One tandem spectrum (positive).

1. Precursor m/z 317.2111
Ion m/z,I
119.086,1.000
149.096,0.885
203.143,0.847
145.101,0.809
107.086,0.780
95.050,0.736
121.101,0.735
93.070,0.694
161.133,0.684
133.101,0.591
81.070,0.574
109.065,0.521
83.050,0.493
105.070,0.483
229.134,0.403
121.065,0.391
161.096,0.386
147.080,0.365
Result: Likely formula C20H28O3 ([M+H]+, ion C20H29O3+). (p = 0.82). Elutes at 9.0 min.
Ranked candidates for C20H28O3 [M+H]+: C=CC1(C)CC2CCC3C(C)(C(=O)O)CCCC3(C)C2=CC1=O (0.09) | hydroxyretinoate, CC(C=CC1=C(C)C(O)CCC1(C)C)=CC=CC(C)=CC(=O)O (0.06) | CC(C=CC1=C(C)C(=O)C(O)CC1(C)C)=CC=CC(C)=CCO (0.03) | something else (0.82)
Peak assignments: 81.070 C6H9+ | 83.050 C5H7O+ | 93.070 C7H9+ | 95.050 C6H7O+ | 105.070 C8H9+ | 107.086 C8H11+ | 109.065 C7H9O+ | 119.086 C9H11+ | 121.065 C8H9O+ | 121.101 C9H13+ | 133.101 C10H13+ | 145.101 C11H13+ | 147.080 C10H11O+ | 149.096 C10H13O+ | 161.096 C11H13O+ | 161.133 C12H17+ | 203.143 C14H19O+

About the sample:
Sample origin: Synechocystis sp. PCC 6803 substr. GT-T
MS platform: Q Exactive HF
Preparation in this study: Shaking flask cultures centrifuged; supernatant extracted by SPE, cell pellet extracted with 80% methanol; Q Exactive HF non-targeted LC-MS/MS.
Extract: solid phase extraction
Setting: shaking flask culture
Material: culture supernatant
Dataset: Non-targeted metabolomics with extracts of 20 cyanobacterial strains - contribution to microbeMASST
